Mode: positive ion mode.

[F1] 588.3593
strong (>30%): 129.0912 [C7H13O2+] 117.0548 [C5H9O3+]
medium (5-30%): 141.0912 [C8H13O2+] 133.0862 [C6H13O3+] 97.0649 [C6H9O+] 89.0599 [C4H9O2+]
weak (<5%): 588.3612 [C26H54NO13+ precursor] 556.4109 183.1383 161.0812 [C7H13O4+]
Call: C26H54NO13+; most likely C26H50O13 as [M+NH4]+. No structure assigned. Likely class: Carboxylic acids and derivatives. Eluted at 447 s.

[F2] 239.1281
strong (>30%): 179.1069 [C11H15O2+ (loss of C2H4O2)] 163.0756 [C10H11O2+ (loss of C3H8O2)] 105.0337 [C7H5O+ (loss of C6H14O3)]
medium (5-30%): 239.1272 [C13H19O4+ precursor] 221.1536 221.1176 [C13H17O3+ (loss of H2O)] 207.1021 [C12H15O3+ (loss of CH4O)] 197.1172 [C11H17O3+ (loss of C2H2O)] 193.1226 [C12H17O2+ (loss of CH2O2)] 189.0916 [C12H13O2+ (loss of CH6O2)] 165.0913 [C10H13O2+ (loss of C3H6O2)] 161.0963 [C11H13O+ (loss of C2H6O3)] 151.1119 [C10H15O+ (loss of C3H4O3)] 147.0807 [C10H11O+ (loss of C3H8O3)] 137.0962 [C9H13O+ (loss of C4H6O3)] 137.0600 [C8H9O2+ (loss of C5H10O2)] 133.1014 [C10H13+ (loss of C3H6O4)] 123.0442 [C7H7O2+ (loss of C6H12O2)] 119.0857 [C9H11+ (loss of C4H8O4)] 107.0856 [C8H11+ (loss of C5H8O4)] 95.0493 [C6H7O+ (loss of C7H12O3)] 83.0494 [C5H7O+ (loss of C8H12O3)]
Call: C13H19O4+; most likely C13H18O4 as [M+H]+. No structure assigned. Likely class: Benzene and substituted derivatives. Eluted at 448 s.

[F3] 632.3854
strong (>30%): 129.0911 [C7H13O2+] 117.0547 [C5H9O3+]
medium (5-30%): 161.0814 [C7H13O4+] 141.0911 [C8H13O2+] 133.0860 [C6H13O3+] 97.0649 [C6H9O+] 89.0599 [C4H9O2+]
weak (<5%): 632.3912 [C28H58NO14+ precursor] 184.0737 183.1384 104.1070 87.0806
Call: C28H58NO14+; most likely C28H54O14 as [M+NH4]+. No structure assigned. Likely class: Carboxylic acids and derivatives. Eluted at 450 s.

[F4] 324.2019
strong (>30%): 141.0911 [C8H13O2+ (loss of C6H17NO5)] 117.0547 [C5H9O3+]
medium (5-30%): 307.1539 179.0916 [C7H15O5+ (loss of C7H15NO2)] 161.0810 [C7H13O4+ (loss of C7H17NO3)] 129.0911 [C7H13O2+ (loss of C7H17NO5)]
weak (<5%): 307.1890 289.1797 289.1436 275.1274 247.1334 145.0860 [C7H13O3+ (loss of C7H17NO4)] 99.0442 97.0648 87.0442
Call: C14H30NO7+; most likely C14H26O7 as [M+NH4]+. No structure assigned. Eluted at 451 s.

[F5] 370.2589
strong (>30%): 201.1275 [C14H17O+ (loss of C6H19NO4)] 187.1118 [C13H15O+ (loss of C7H21NO4)] 183.1169 [C14H15+ (loss of C6H21NO5)] 173.1327 [C13H17+ (loss of C7H19NO5)] 171.1168 [C13H15+ (loss of C7H21NO5)] 169.1012 [C13H13+] 161.0962 [C11H13O+] 159.1168 [C12H15+] 157.1014 [C12H13+] 145.1013 [C11H13+] 143.0856 [C11H11+] 141.0699 [C11H9+] 133.1013 [C10H13+] 131.0856 [C10H11+] 129.0699 [C10H9+] 119.0856 [C9H11+] 117.0699 [C9H9+] 107.0856 [C8H11+] 105.0700 [C8H9+] 93.0700 [C7H9+] 91.0543 [C7H7+] 81.0701 [C6H9+]
Call: Ion formula C20H36NO5+; adduct and structure open. Eluted at 452 s.

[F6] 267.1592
strong (>30%): 267.1593 [C15H23O4+ precursor] 235.1331 [C14H19O3+ (loss of CH4O)] 217.1227 [C14H17O2+ (loss of CH6O2)] 207.1382 [C13H19O2+ (loss of C2H4O2)] 193.1225 [C12H17O2+ (loss of C3H6O2)]
medium (5-30%): 249.1490 [C15H21O3+ (loss of H2O)] 231.1382 [C15H19O2+ (loss of 2 H2O)] 203.1434 [C14H19O+ (loss of CH2O2 + H2O)] 199.1121 [C14H15O+ (loss of CH8O3)] 189.1275 [C13H17O+ (loss of C2H6O3)] 175.1120 [C12H15O+ (loss of C3H8O3)] 161.0964 [C11H13O+ (loss of C4H10O3)] 151.1119 [C10H15O+ (loss of C5H8O3)] 151.0755 [C9H11O2+ (loss of C6H12O2)] 139.0755 [C8H11O2+ (loss of C7H12O2)] 133.1013 [C10H13+ (loss of C5H10O4)] 129.0912 [C7H13O2+ (loss of C8H10O2)] 123.0805 [C8H11O+ (loss of C7H12O3)] 121.1013 [C9H13+ (loss of C6H10O4)] 97.0649 [C6H9O+ (loss of C9H14O3)] 95.0857 [C7H11+ (loss of C8H12O4)] 93.0700 [C7H9+ (loss of C8H14O4)]
Call: Ion formula C15H23O4+; adduct and structure open. Eluted at 452 s.

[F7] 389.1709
strong (>30%): 361.1760 [C19H25N2O5+ (loss of CO)] 329.1494 [C18H21N2O4+ (loss of C2H4O2)] 287.1392 [C16H19N2O3+ (loss of C4H6O3)] 283.1079 [C16H15N2O3+ (loss of C4H10O3)] 255.1131 [C15H15N2O2+ (loss of C5H10O4)]
medium (5-30%): 389.1658 357.1438 315.1340 [C17H19N2O4+ (loss of C3H6O2)] 297.1230 [C17H17N2O3+ (loss of C3H8O3)] 241.0978 [C14H13N2O2+ (loss of C6H12O4)] 227.1185 [C14H15N2O+ (loss of C6H10O5)] 213.1028 [C13H13N2O+ (loss of C7H12O5)] 200.0944
weak (<5%): 199.1241 [C13H15N2+ (loss of C7H10O6)] 185.1084
Call: C20H25N2O6+; most likely C20H24N2O6 as [M+H]+. No structure assigned. Eluted at 452 s.

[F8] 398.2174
strong (>30%): 381.1913 [C20H29O7+ (loss of NH3)] 381.1526 363.1803 [C20H27O6+ (loss of H2O + NH3)] 363.1427 349.1652 [C19H25O6+ (loss of CH7NO)] 345.1696 [C20H25O5+ (loss of 2 H2O + NH3)] 335.1856 [C19H27O5+ (loss of CH5NO2)] 331.1541 [C19H23O5+ (loss of CH9NO2)] 321.1702 [C18H25O5+ (loss of C2H7NO2)] 317.1750 [C19H25O4+ (loss of CH7NO3)] 303.1592 [C18H23O4+ (loss of C2H9NO3)] 303.1229 [C17H19O5+ (loss of C3H13NO2)] 289.1436 [C17H21O4+ (loss of C3H11NO3)] 285.1487 [C18H21O3+ (loss of C2H11NO4)] 271.1328 [C17H19O3+ (loss of C3H13NO4)] 257.1539 [C17H21O2+ (loss of C3H11NO5)] 243.1380 100.0759
medium (5-30%): 349.1273 313.1437 [C19H21O4+ (loss of CH11NO3)] 299.1641 [C19H23O3+ (loss of CH9NO4)] 229.1225
Call: Ion formula C20H32NO7+; adduct and structure open. Eluted at 453 s.

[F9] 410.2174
strong (>30%): 393.1914 [C21H29O7+ (loss of NH3)] 375.1805 [C21H27O6+ (loss of H2O + NH3)] 361.1652 [C20H25O6+ (loss of CH7NO)] 357.1697 [C21H25O5+ (loss of 2 H2O + NH3)] 347.1858 [C20H27O5+ (loss of CH5NO2)] 343.1545 [C20H23O5+ (loss of CH9NO2)] 333.1704 [C19H25O5+ (loss of C2H7NO2)] 329.1752 [C20H25O4+ (loss of CH7NO3)] 315.1595 [C19H23O4+ (loss of C2H9NO3)] 297.1489 [C19H21O3+ (loss of C2H11NO4)] 269.1538 [C18H21O2+ (loss of C3H11NO5)] 255.1387
medium (5-30%): 393.1519 375.1422 361.1272 325.1437 [C20H21O4+ (loss of CH11NO3)] 315.1231 [C18H19O5+ (loss of C3H13NO2)] 301.1440 [C18H21O4+ (loss of C3H11NO3)] 287.1642 [C18H23O3+ (loss of C3H9NO4)] 283.1332 [C18H19O3+ (loss of C3H13NO4)] 241.1231 155.1069 [C9H15O2+]
Call: C21H32NO7+; most likely C21H28O7 as [M+NH4]+. No structure assigned. Eluted at 453 s.

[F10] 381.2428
strong (>30%): 381.2428 [C25H33O3+ precursor]
medium (5-30%): 364.1837 201.1276 [C14H17O+ (loss of C11H16O2)] 183.1168 [C14H15+ (loss of C11H18O3)] 173.0963 [C12H13O+] 171.1170 [C13H15+] 165.0913 [C10H13O2+] 161.0963 [C11H13O+] 159.1172 [C12H15+] 157.1013 [C12H13+] 151.0756 [C9H11O2+] 147.0806 [C10H11O+] 145.1014 [C11H13+] 143.0858 [C11H11+] 135.0806 [C9H11O+] 133.1014 [C10H13+] 131.0856 [C10H11+] 119.0857 [C9H11+] 105.0700 [C8H9+] 95.0493 [C6H7O+] 93.0700 [C7H9+] 81.0702 [C6H9+]
Call: Ion formula C25H33O3+; adduct and structure open. Eluted at 454 s.

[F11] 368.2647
strong (>30%): 157.1226 [C9H17O2+] 141.0911 [C8H13O2+] 125.0963 [C8H13O+] 97.1013 [C7H13+]
medium (5-30%): 351.1807 333.1699 195.1229 [C8H19O5+ (loss of C9H19NO2)] 169.1225 [C10H17O2+ (loss of C7H21NO5)] 133.0861 [C6H13O3+] 129.0912 [C7H13O2+] 117.0548 [C5H9O3+] 107.0857 [C8H11+] 89.0599 [C4H9O2+] 83.0858 [C6H11+]
weak (<5%): 319.1545 305.1752 287.1643 273.1488 223.1176 177.1124
Call: C17H38NO7+; most likely C17H34O7 as [M+NH4]+. No structure assigned. Eluted at 455 s.

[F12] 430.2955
strong (>30%): 430.2957 [C26H40NO4+ precursor] 112.0758 [C6H10NO+] 96.0809 [C6H10N+]
medium (5-30%): 395.1623 381.1516 363.1811 363.1429 335.1490 317.1755 [C19H25O4+ (loss of C7H15N)] 145.1014 [C11H13+] 135.0806 [C9H11O+] 133.1013 [C10H13+] 121.1012 [C9H13+] 121.0650 [C8H9O+] 119.0858 [C9H11+] 109.1015 [C8H13+] 109.0650 [C7H9O+] 107.0857 [C8H11+] 95.0857 [C7H11+] 95.0493 [C6H7O+] 93.0700 [C7H9+] 81.0701 [C6H9+]
Call: Ion formula C26H40NO4+; adduct and structure open. Eluted at 458 s.

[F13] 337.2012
strong (>30%): 337.2013 [C19H29O5+ precursor] 235.1332 [C14H19O3+ (loss of C5H10O2)] 151.0756 [C9H11O2+ (loss of C10H18O3)]
medium (5-30%): 319.1908 [C19H27O4+ (loss of H2O)] 319.1541 305.1751 [C18H25O4+ (loss of CH4O)] 287.1643 [C18H23O3+ (loss of CH6O2)] 287.1281 259.1333 [C16H19O3+ (loss of C3H10O2)] 231.1382 [C15H19O2+ (loss of C4H10O3)] 217.1226 [C14H17O2+ (loss of C5H12O3)] 207.1381 [C13H19O2+ (loss of C6H10O3)] 199.1118 189.1276 [C13H17O+ (loss of C6H12O4)] 175.1120 [C12H15O+ (loss of C7H14O4)] 171.1170 [C13H15+ (loss of C6H14O5)] 161.0963 [C11H13O+ (loss of C8H16O4)] 157.1014 [C12H13+ (loss of C7H16O5)] 145.1014 [C11H13+ (loss of C8H16O5)] 123.0805 [C8H11O+] 119.0857 [C9H11+] 97.0285 [C5H5O2+]
Call: Ion formula C19H29O5+; adduct and structure open. Eluted at 460 s.

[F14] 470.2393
strong (>30%): 435.2031 [C23H31O8+ (loss of H2O + NH3)] 421.1918 417.1862 403.1750 [C22H27O7+ (loss of CH9NO2)] 399.1214 375.1815 [C21H27O6+ (loss of C2H9NO3)] 357.1696 [C21H25O5+ (loss of C2H11NO4)] 279.1225 [C15H19O5+ (loss of C8H17NO4)] 107.0857 [C8H11+]
medium (5-30%): 393.1955 385.1614 343.1539 [C20H23O5+ (loss of C3H13NO4)] 301.1436 161.0963 [C11H13O+] 151.0757 [C9H11O2+] 137.0597 [C8H9O2+] 135.0805 [C9H11O+] 121.1012 [C9H13+] 119.0859 [C9H11+] 109.0649 [C7H9O+] 95.0494 [C6H7O+] 81.0702 [C6H9+]
Call: C23H36NO9+; most likely C23H32O9 as [M+NH4]+. No structure assigned. Eluted at 462 s.

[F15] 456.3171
strong (>30%): 169.1224 [C10H17O2+] 157.1225 [C9H17O2+] 125.0962 [C8H13O+] 97.1013 [C7H13+]
medium (5-30%): 283.1753 [C12H27O7+ (loss of C9H19NO2)] 177.1123 [C8H17O4+] 133.0860 [C6H13O3+] 107.0857 [C8H11+] 89.0598 [C4H9O2+] 83.0857 [C6H11+]
weak (<5%): 81.0701
Call: C21H46NO9+; most likely C21H42O9 as [M+NH4]+. No structure assigned. Likely class: Fatty Acyls. Eluted at 463 s.

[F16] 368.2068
strong (>30%): 351.1806 [C19H27O6+ (loss of NH3)] 333.1697 [C19H25O5+ (loss of H2O + NH3)] 319.1542 [C18H23O5+ (loss of CH7NO)] 315.1590 [C19H23O4+ (loss of 2 H2O + NH3)] 305.1749 [C18H25O4+ (loss of CH5NO2)] 301.1437 [C18H21O4+ (loss of CH9NO2)] 287.1644 [C18H23O3+ (loss of CH7NO3)] 273.1487 [C17H21O3+ (loss of C2H9NO3)]
medium (5-30%): 351.1429 333.2065 333.1325 305.1384 [C17H21O5+ (loss of C2H9NO)] 291.1591 [C17H23O4+ (loss of C2H7NO2)] 259.1693 [C17H23O2+ (loss of C2H7NO4)] 259.1332 [C16H19O3+ (loss of C3H11NO3)] 255.1383 [C17H19O2+ (loss of C2H11NO4)] 245.1540 [C16H21O2+ (loss of C3H9NO4)] 231.1381 [C15H19O2+ (loss of C4H11NO4)] 227.1431 [C16H19O+ (loss of C3H11NO5)] 213.1272 171.1168 [C13H15+ (loss of C6H15NO6)] 145.0861 [C7H13O3+]
Call: C19H30NO6+; most likely C19H26O6 as [M+NH4]+. No structure assigned. Eluted at 465 s.

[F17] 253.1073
strong (>30%): 253.1072 [C13H17O5+ precursor] 211.0967 [C11H15O4+ (loss of C2H2O)]
medium (5-30%): 221.0808 [C12H13O4+ (loss of CH4O)] 193.0861 [C11H13O3+ (loss of C2H4O2)]
weak (<5%): 221.1168 207.1017 177.0912 [C11H13O2+ (loss of C2H4O3)] 175.0755 [C11H11O2+ (loss of C2H6O3)] 151.0756 91.0310
Call: Ion formula C13H17O5+; adduct and structure open. Eluted at 466 s.

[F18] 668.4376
strong (>30%): 668.4373 [C36H62NO10+ precursor] 196.1335 [C11H18NO2+] 136.1122 [C9H14N+] 88.0395 [C3H6NO2+]
medium (5-30%): 650.4311 298.2003 175.1487 [C13H19+] 145.1016 [C11H13+] 137.0963 [C9H13O+] 135.0808 [C9H11O+] 133.1013 [C10H13+] 121.1013 [C9H13+] 119.0856 [C9H11+] 111.0805 [C7H11O+] 109.1014 [C8H13+] 107.0855 [C8H11+] 105.0700 [C8H9+] 95.0856 [C7H11+] 95.0493 [C6H7O+] 93.0701 [C7H9+] 85.0649 [C5H9O+] 81.0703 [C6H9+]
Call: Ion formula C36H62NO10+; adduct and structure open. Eluted at 466 s.

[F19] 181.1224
strong (>30%): 181.1225 [C11H17O2+ precursor]
medium (5-30%): 163.1119 [C11H15O+ (loss of H2O)] 145.1013 [C11H13+ (loss of 2 H2O)] 135.1169 [C10H15+ (loss of CH2O2)] 121.1013 [C9H13+ (loss of C2H4O2)] 107.0856 [C8H11+ (loss of C3H6O2)] 95.0856 [C7H11+ (loss of C4H6O2)]
weak (<5%): 153.1275 [C10H17O+ (loss of CO)] 149.0962 139.0755 [C8H11O2+ (loss of C3H6)] 137.1325 [C10H17+ (loss of CO2)] 125.0598 [C7H9O2+ (loss of C4H8)] 123.0805 [C8H11O+ (loss of C3H6O)] 121.0649 [C8H9O+ (loss of C3H8O)] 119.0858 [C9H11+ (loss of C2H6O2)] 109.1013 [C8H13+ (loss of C3H4O2)] 107.0493 [C7H7O+ (loss of C4H10O)] 105.0700 [C8H9+ (loss of C3H8O2)] 93.0700 [C7H9+ (loss of C4H8O2)] 91.0543 [C7H7+ (loss of C4H10O2)] 81.0702 [C6H9+ (loss of C5H8O2)] 79.0545 [C6H7+ (loss of C5H10O2)]
Call: C11H16O2, seen as [M+H]+. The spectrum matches Dihydroactinidiolide, CC1(C)CCCC2(C)OC(=O)C=C12 (MSI level 2). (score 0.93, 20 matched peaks). Eluted at 467 s.

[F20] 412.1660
strong (>30%): 412.1659 [C25H22N3O3+ precursor] 278.1291 [C17H16N3O+ from *Nc1ncc(-c2ccc(O)cc2)nc1Cc1ccccc1] 107.0492 [C7H7O+ hydroxybenzyl]
medium (5-30%): 288.1133 [C18H14N3O+ (loss of C7H8O2)] 261.1024 [C17H13N2O+ from *c1ncc(-c2ccc(O)cc2)nc1Cc1ccccc1] 200.0819 [C11H10N3O+]
weak (<5%): 394.1552 [C25H20N3O2+ (loss of H2O)] 345.1699 287.1284 91.0543 [C7H7+ benzyl/tropylium]
Call: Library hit: Coelenteramide; C25H21N3O3; [M+H]+; O=C(Cc1ccc(O)cc1)Nc1ncc(-c2ccc(O)cc2)nc1Cc1ccccc1. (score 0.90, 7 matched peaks). Eluted at 467 s.

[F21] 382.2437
strong (>30%): 157.1226 [C9H17O2+] 143.1068 [C8H15O2+] 125.0963 [C8H13O+] 97.1013 [C7H13+]
medium (5-30%): 365.1966 365.1585 347.1857 329.1751 319.1908 305.1386 301.1802 287.1643 279.1226 251.1269 247.0967 223.1174 [C9H19O6+ (loss of C8H17NO2)] 205.0862 [C12H13O3+ (loss of C5H23NO5)] 169.1225 [C10H17O2+] 117.0547 [C5H9O3+] 111.0806 [C7H11O+] 103.0391 [C4H7O3+] 83.0858 [C6H11+]
Call: C17H36NO8+; most likely C17H32O8 as [M+NH4]+. No structure assigned. Eluted at 468 s.

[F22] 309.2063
strong (>30%): 155.1069 [C9H15O2+ (loss of C9H14O2)] 113.0963 [C7H13O+ (loss of C11H16O3)]
medium (5-30%): 97.0650 [C6H9O+] 95.0857 [C7H11+]
weak (<5%): 291.1594 277.1440 249.1487 231.1386 [C15H19O2+ (loss of C3H10O2)] 137.0963 [C9H13O+ (loss of C9H16O3)] 119.0857 111.0807
Call: Ion formula C18H29O4+; adduct and structure open. Eluted at 468 s.

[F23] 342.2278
strong (>30%): 325.1643 307.1907 [C18H27O4+ (loss of H2O + NH3)] 307.1540 293.1385 289.1797 [C18H25O3+ (loss of 2 H2O + NH3)] 271.1694 [C18H23O2+ (loss of H9NO3)] 263.1643 [C16H23O3+ (loss of C2H9NO2)] 261.1851 [C17H25O2+ (loss of CH7NO3)] 247.1331 [C15H19O3+ (loss of C3H13NO2)] 245.1540 [C16H21O2+ (loss of C2H11NO3)] 243.1747 [C17H23O+ (loss of CH9NO4)] 233.1175 205.1225 187.1120 [C13H15O+ (loss of C5H17NO4)] 179.1068 [C11H15O2+ (loss of C7H17NO3)] 159.1169 [C12H15+ (loss of C6H17NO5)] 149.0963 [C10H13O+ (loss of C8H19NO4)] 107.0857 [C8H11+]
medium (5-30%): 325.2014 [C18H29O5+ (loss of NH3)] 251.1280 217.1589 [C15H21O+ (loss of C3H11NO4)] 121.1013 [C9H13+]
Call: C18H32NO5+; most likely C18H28O5 as [M+NH4]+. No structure assigned. Eluted at 469 s.

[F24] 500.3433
strong (>30%): 169.1225 [C10H17O2+] 157.1226 [C9H17O2+] 125.0963 [C8H13O+] 97.1013 [C7H13+] 89.0599 [C4H9O2+]
medium (5-30%): 327.2017 [C14H31O8+ (loss of C9H19NO2)] 311.2593 133.0861 [C6H13O3+] 117.0548 [C5H9O3+] 109.0649 [C7H9O+] 107.0857 [C8H11+] 99.0442 [C5H7O2+] 83.0858 [C6H11+]
weak (<5%): 405.1914 327.1601 177.1127 [C8H17O4+] 135.0804 121.1014 119.0858 83.0494 [C5H7O+] 81.0703 [C6H9+] 79.0546
Call: C23H50NO10+; most likely C23H46O10 as [M+NH4]+. No structure assigned. Likely class: Fatty Acyls. Eluted at 470 s.

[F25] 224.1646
strong (>30%): 224.1647 [C13H22NO2+ precursor] 206.1541 [C13H20NO+ (loss of H2O)]
medium (5-30%): 164.1072 [C10H14NO+ (loss of C3H8O)]
weak (<5%): 178.1227 [C11H16NO+ (loss of C2H6O)] 163.0995 152.1072 [C9H14NO+ (loss of C4H8O)] 150.0914 [C9H12NO+ (loss of C4H10O)]
Call: C13H22NO2+; most likely C13H21NO2 as [M+H]+. No structure assigned. Eluted at 472 s.

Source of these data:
Source given for the study: Ocean Environmental Samples
Acquired on: Q Exactive
Method: Q Exactive
Title: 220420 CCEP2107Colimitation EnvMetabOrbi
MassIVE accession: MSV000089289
